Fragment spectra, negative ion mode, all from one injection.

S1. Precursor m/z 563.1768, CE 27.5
STRONG (above 25% of base peak): [161.0244 [C9H5O3-] 563.1765 [C27H31O13- precursor] 133.0295 [C8H5O2-]]
WEAK (below 25%): [135.0452 [C8H7O2-] 179.0349 [C9H7O4-] 191.0559 [C7H11O6-] 71.0138 [C3H3O2-] 371.2065 162.0277 101.0245 59.0137 503.2506 85.0294 161.0461 113.0244 132.0216 134.0383]
Assignment: C27H31O13-; most likely C27H32O13 as [M-H]-. No structure assigned. Class: Cinnamic acids and derivatives.

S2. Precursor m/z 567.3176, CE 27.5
STRONG (above 25% of base peak): [197.1182 [C11H17O3-] 307.1914 [C18H27O4-] 289.1808 [C18H25O3-] 171.1026 [C9H15O3-] 259.1181 325.2019 [C18H29O5-]]
WEAK (below 25%): [61.9883 241.1077 [C12H17O5-] 169.1233 [C10H17O2-] 245.1908 [C17H25O-] 75.0087 [C2H3O3-] 243.1236 [C12H19O5-] 209.1187 [C12H17O3-] 225.1134 [C12H17O4-] 567.3149 [C30H47O10- precursor] 185.1183 [C10H17O3-] 125.0971 [C8H13O-] 191.1443 [C13H19O-] 153.0920 [C9H13O2-] 215.1288 [C11H19O4-] 308.1953 69.9799 59.0139 [C2H3O2-] 163.1129 [C11H15O-] 207.1027 [C12H15O3-] 290.1849 198.1217 83.0503 [C5H7O-]]
Assignment: Composition C30H47O10-; not identified further.

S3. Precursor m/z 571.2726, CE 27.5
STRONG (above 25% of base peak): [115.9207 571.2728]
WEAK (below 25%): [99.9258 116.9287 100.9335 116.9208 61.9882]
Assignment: Not annotated.

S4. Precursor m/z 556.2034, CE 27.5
STRONG (above 25% of base peak): [61.9883 493.2081]
WEAK (below 25%): [135.0454 [C8H7O2-] 179.0349 [C9H7O4-] 137.0244 [C7H5O3-] 315.1595 134.0374 178.0272 494.2107 161.0243 [C9H5O3-] 191.0564 [C7H11O6-] 133.0296 139.0403 59.0137 119.0506]
Assignment: Level 4: C25H34NO13-.

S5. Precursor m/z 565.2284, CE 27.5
STRONG (above 25% of base peak): [403.1758 [C22H27O7-] 181.0505 [C9H9O4-] 166.0271 [C8H6O4-•]]
WEAK (below 25%): [151.0036 167.0350 [C8H7O4-] 404.1789 152.0113 433.2797 190.0638 61.9882 191.0715 [C11H11O3-] 191.0557 [C7H11O6-] 59.0138 [C2H3O2-] 205.0867 [C12H13O3-] 71.0139 [C3H3O2-] 101.0244 [C4H5O3-] 355.1193 85.0296 388.1506 370.1428 206.0939 93.0344 385.1661 113.0243 565.2264 [C28H37O12- precursor]]
Assignment: C28H37O12-; most likely C28H38O12 as [M-H]-. No structure assigned.

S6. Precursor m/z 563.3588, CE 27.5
STRONG (above 25% of base peak): [59.0138 [C2H3O2-] 503.3375 [C30H47O6- loss of C2H4O2]]
WEAK (below 25%): [504.3412 483.3108 [C30H43O5- loss of C2H8O3] 437.3044 191.0564 377.2850 61.9882 563.3548 [C32H51O8- precursor]]
Assignment: Composition C32H51O8-; not identified further.

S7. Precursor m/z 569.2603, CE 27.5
STRONG (above 25% of base peak): [97.0295 [C5H5O2-] 213.1495 [C12H21O3-] 69.0346 [C4H5O-] 193.0506 [C10H9O4-] 569.2587 [C28H41O12- precursor] 149.0607 [C9H9O2-] 227.1654 [C13H23O3-] 255.1602 [C14H23O4-]]
WEAK (below 25%): [71.0139 [C3H3O2-] 195.1387 [C12H19O2-] 237.1495 [C14H21O3-] 93.0347 [C6H5O-] 73.0295 [C3H5O2-] 191.0565 [C7H11O6-] 61.9883 123.0453 [C7H7O2-] 59.0138 [C2H3O2-] 209.1549 [C13H21O2-] 167.0717 [C9H11O3-] 197.1544 [C12H21O2-] 183.1387 [C11H19O2-] 85.0295 [C4H5O2-] 191.1436 [C13H19O-] 89.0244 [C3H5O3-] 101.0244 [C4H5O3-] 167.1436 [C11H19O-] 407.2810 [C24H39O5-] 267.1601 [C15H23O4-]]
Assignment: Best ion formula, uncertain: C28H41O12-.

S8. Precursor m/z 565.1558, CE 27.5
STRONG (above 25% of base peak): [191.0560 [C7H11O6-] 565.1561 [C26H29O14- precursor]]
WEAK (below 25%): [93.0346 [C6H5O-] 137.0244 [C7H5O3-] 427.1244 [C19H23O11-] 109.0295 [C6H5O2-] 173.0455 [C7H9O5-] 255.0659 [C15H11O4-] 85.0295 [C4H5O2-] 87.0088 [C3H3O3-] 329.1032 [C18H17O6-] 111.0453 [C6H7O2-] 135.0452 67.0189 353.0868 127.0402 59.0137 71.0138 145.0290 161.0244]
Assignment: Best formula C26H30O14 as [M-H]-; not identified further.

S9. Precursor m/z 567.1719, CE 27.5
STRONG (above 25% of base peak): [191.0560 [C7H11O6-]]
WEAK (below 25%): [187.0400 [C11H7O3-] 343.0819 [C18H15O7-] 299.0922 [C17H15O5-] 85.0294 [C4H5O2-] 255.0661 [C15H11O4-] 139.0400 [C7H7O3-] 457.1139 [C23H21O10-] 159.0454 [C10H7O2-] 535.1454 [C25H27O13- loss of CH4O] 265.0505 [C16H9O4-] 201.0557 [C12H9O3-] 59.0138 [C2H3O2-] 175.0401 [C10H7O3-] 255.1023 [C16H15O3-] 281.0818 [C17H13O4-] 237.0922 [C16H13O2-] 161.0244 [C9H5O3-] 229.0512 [C13H9O4-] 211.0760 [C14H11O2-] 97.0295 [C5H5O2-] 69.0345 [C4H5O-] 93.0343 [C6H5O-] 179.0706 225.1136 [C12H17O4-] 71.0138 [C3H3O2-] 239.0712 [C15H11O3-] 89.0246]
Assignment: C26H31O14-; most likely C26H32O14 as [M-H]-. No structure assigned.

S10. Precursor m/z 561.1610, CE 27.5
STRONG (above 25% of base peak): [191.0560 [C7H11O6-]]
WEAK (below 25%): [369.0975 [C20H17O7-] 161.0244 [C9H5O3-] 561.1589 [C27H29O13- precursor] 93.0346 [C6H5O-] 85.0295 [C4H5O2-] 133.0296 [C8H5O2-] 160.0166 351.0720 [C16H15O9-] 135.0452 [C8H7O2-] 173.0454 [C7H9O5-] 132.0218 87.0088 177.0190 192.0594 61.9883 127.0401 59.0138 179.0348 111.0452 215.0560]
Assignment: C27H29O13-; most likely C27H30O13 as [M-H]-. No structure assigned.

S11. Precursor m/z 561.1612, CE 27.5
STRONG (above 25% of base peak): [191.0561 [C7H11O6-] 93.0346 [C6H5O-] 173.0455 [C7H9O5-]]
WEAK (below 25%): [369.0976 [C20H17O7-] 133.0297 [C8H5O2-] 561.1585 [C27H29O13- precursor] 135.0452 [C8H7O2-] 161.0243 [C9H5O3-] 351.0718 [C16H15O9-] 85.0296 [C4H5O2-] 177.0191 [C9H5O4-] 87.0087 [C3H3O3-] 160.0167 67.0190 [C4H3O-] 179.0353 [C9H7O4-] 111.0452 [C6H7O2-] 59.0137 [C2H3O2-] 71.0139 215.0552 132.0217 127.0400 155.0351 105.0347 137.0245 109.0295 192.0595 69.0344 96.9602]
Assignment: Composition C27H29O13-; not identified further.

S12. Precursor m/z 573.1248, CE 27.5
STRONG (above 25% of base peak): [178.9985 397.0924 [C21H17O8-] 151.0036]
WEAK (below 25%): [573.1241 [C27H25O14- precursor] 107.0138 161.0244 [C9H5O3-] 300.0276 [C15H8O7-•] 191.0561 [C7H11O6-] 125.0243 [C6H5O3-] 63.0240 [C5H3-] 169.0143 [C7H5O5-] 65.0032 [C4HO-] 271.0244 61.9883 83.0138 [C4H3O2-] 215.0709 [C13H11O3-] 71.0137 [C3H3O2-] 59.0138 [C2H3O2-] 271.0599 217.0869 [C13H13O3-] 133.0294 [C8H5O2-] 411.1662 89.0243 [C3H5O3-] 398.0941 85.0293 [C4H5O2-] 153.0186 379.0800 113.0244 [C5H5O3-]]
Assignment: Composition C27H25O14-; not identified further. Class: Flavonoids.

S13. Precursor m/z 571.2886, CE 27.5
STRONG (above 25% of base peak): [571.2886 [C25H48O12P- precursor] 255.2327 [C16H31O2-] 78.9590 [O3P-] 152.9958 [C3H6O5P-] 241.0118 [C6H10O8P-]]
WEAK (below 25%): [96.9696 [H2O4P-] 315.0486 [C9H16O10P-] 391.2260 [C19H36O6P-] 256.2365 223.0007]
Assignment: Fragments are those of a lysophosphatidylinositol. Mass fits LPI 16:0, C25H49O12P, as [M-H]-.

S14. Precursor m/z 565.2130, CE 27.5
STRONG (above 25% of base peak): [223.0974 [C12H15O4-] 403.1606 [C18H27O10-] 96.9601 59.0138 [C2H3O2-] 179.1077 [C11H15O2-] 89.0244 [C3H5O3-] 71.0138 [C3H3O2-] 191.0561 [C7H11O6-]]
WEAK (below 25%): [113.0246 [C5H5O3-] 101.0245 [C4H5O3-] 385.1503 [C18H25O9-] 119.0348 [C4H7O4-] 179.0563 [C6H11O6-] 85.0294 [C4H5O2-] 161.0972 [C11H13O-] 93.0347 [C6H5O-] 207.0658 [C11H11O4-] 135.1180 [C10H15-] 99.0453 [C5H7O2-] 404.1629 265.1075 72.9931 [C2HO3-] 161.0453 131.0354 224.1005 87.0088 95.0139 135.0454]
Assignment: C24H37O15-; most likely C24H38O15 as [M-H]-. No structure assigned.

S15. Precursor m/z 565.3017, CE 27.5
STRONG (above 25% of base peak): [241.1080 [C12H17O5-] 197.1181 [C11H17O3-] 305.1757 [C18H25O4-] 209.1182 [C12H17O3-] 179.1077 [C11H15O2-]]
WEAK (below 25%): [161.0972 [C11H13O-] 69.0346 [C4H5O-] 125.0971 [C8H13O-] 151.1128 [C10H15O-] 123.0815 [C8H11O-] 323.1863 [C18H27O5-] 83.0502 [C5H7O-] 529.2824 [C30H41O8- loss of 2 H2O] 185.1184 [C10H17O3-] 287.1639 71.0502 [C4H7O-] 153.0919 [C9H13O2-] 97.0659 [C6H9O-] 207.1023 [C12H15O3-] 107.0502 [C7H7O-] 163.1123 [C11H15O-] 135.0814 [C9H11O-] 223.0975 [C12H15O4-] 242.1119 225.1123 57.0345 [C3H5O-] 97.0295 [C5H5O2-] 61.9883]
Assignment: Best ion formula, uncertain: C30H45O10-.

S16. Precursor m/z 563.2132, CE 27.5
STRONG (above 25% of base peak): [191.0560 [C7H11O6-] 503.1921 [C26H31O10- loss of C2H4O2] 59.0138 [C2H3O2-] 165.0557 [C9H9O3-] 485.1816 [C26H29O9- loss of C2H6O3] 533.2025 [C27H33O11- loss of CH2O] 491.1922 [C25H31O10- loss of C3H4O2] 473.1835 [C25H29O9- loss of C3H6O3] 93.0346 [C6H5O-] 545.2039 [C28H33O11- loss of H2O]]
WEAK (below 25%): [71.0138 [C3H3O2-] 147.0453 [C9H7O2-] 192.0595 85.0295 [C4H5O2-] 527.2489 193.0607 101.0243 [C4H5O3-] 161.0244 [C9H5O3-] 173.0453 [C7H9O5-] 371.1021 87.0087 [C3H3O3-] 89.0243 [C3H5O3-] 281.0819 [C17H13O4-] 135.0451 [C8H7O2-] 329.1399 [C19H21O5-] 326.1160 73.0295 [C3H5O2-] 61.9884]
Assignment: Best ion formula, uncertain: C28H35O12-.

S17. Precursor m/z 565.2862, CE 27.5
STRONG (above 25% of base peak): [505.2654 [C24H41O11- loss of C2H4O2] 191.0562 [C7H11O6-] 61.9883 59.0137 [C2H3O2-] 71.0138 [C3H3O2-] 89.0245 [C3H5O3-]]
WEAK (below 25%): [101.0245 [C4H5O3-] 209.0820 [C11H13O4-] 85.0295 [C4H5O2-] 403.1757 113.0245 [C5H5O3-] 96.9602 371.1483 108.0219 [C6H4O2-•] 93.0347 [C6H5O-] 179.0345 [C9H7O4-] 116.9286 192.0595 373.2228 [C19H33O7-] 152.0114 [C7H4O4-•] 73.0293 [C3H5O2-] 161.0243 [C9H5O3-] 99.0086 [C4H3O3-] 373.1538 125.0243 [C6H5O3-] 109.0294 [C6H5O2-] 149.0452 [C5H9O5-] 135.0450 [C8H7O2-]]
Assignment: Composition C26H45O13-; not identified further.

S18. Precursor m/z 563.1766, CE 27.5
STRONG (above 25% of base peak): [191.0561 [C7H11O6-]]
WEAK (below 25%): [93.0346 [C6H5O-] 85.0295 [C4H5O2-] 545.1662 [C27H29O12- loss of H2O] 563.1772 [C27H31O13- precursor] 173.0455 [C7H9O5-] 137.0246 [C7H5O3-] 87.0087 59.0138 127.0400 192.0597 327.1229 109.0295 111.0452]
Assignment: C27H31O13-; most likely C27H32O13 as [M-H]-. No structure assigned.

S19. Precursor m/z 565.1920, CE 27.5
STRONG (above 25% of base peak): [135.0453 [C8H7O2-]]
WEAK (below 25%): [137.0246 [C7H5O3-] 96.9601 59.0138 [C2H3O2-] 403.1768 [C22H27O7-] 191.0561 [C7H11O6-] 109.0296 61.9883 136.0486 71.0138 161.0246 134.0379 101.0244 179.0352]
Assignment: Composition C27H33O13-; not identified further.

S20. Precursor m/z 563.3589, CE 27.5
STRONG (above 25% of base peak): [59.0138 [C2H3O2-]]
WEAK (below 25%): [191.0560 [C7H11O6-] 503.3385 [C30H47O6- loss of C2H4O2] 61.9883 93.0347 85.0294]
Assignment: Composition C32H51O8-; not identified further.

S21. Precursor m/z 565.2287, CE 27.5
STRONG (above 25% of base peak): [403.1757 [C22H27O7-] 181.0506 [C9H9O4-] 166.0270 [C8H6O4-•]]
WEAK (below 25%): [151.0036 167.0349 [C8H7O4-] 152.0116 190.0633 191.0713 [C11H11O3-] 191.0557 [C7H11O6-] 404.1789 433.2802 71.0138 [C3H3O2-] 61.9883 59.0138 [C2H3O2-] 205.0868 [C12H13O3-] 85.0295 [C4H5O2-] 101.0244 [C4H5O3-] 355.1175 370.1422 206.0944 73.0296 388.1527 89.0241 113.0245 385.1651 565.2247 [C28H37O12- precursor]]
Assignment: C28H37O12-; most likely C28H38O12 as [M-H]-. No structure assigned.

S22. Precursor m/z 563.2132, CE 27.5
STRONG (above 25% of base peak): [191.0560 [C7H11O6-] 371.1496 [C21H23O6-]]
WEAK (below 25%): [283.1339 [C18H19O3-] 227.0348 [C13H7O4-] 85.0295 [C4H5O2-] 228.0425 [C13H8O4-•] 309.1495 [C20H21O3-] 353.1394 [C21H21O5-] 93.0346 [C6H5O-] 372.1530 199.0401 [C12H7O3-] 327.2172 301.1444 [C18H21O4-] 327.1600 [C20H23O4-] 311.1293 87.0087 172.0528 59.0138 329.1400 71.0138 173.0450 127.0401 200.0480 192.0592 197.0606 563.2057]
Assignment: Composition C28H35O12-; not identified further. Class: Organooxygen compounds.

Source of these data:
Organism listed for the study: Nyssa sinensis
Instrument: Q Exactive
Dataset: Reference metabolome of Nyssa sinensis, several tissues, redundant spectra removed
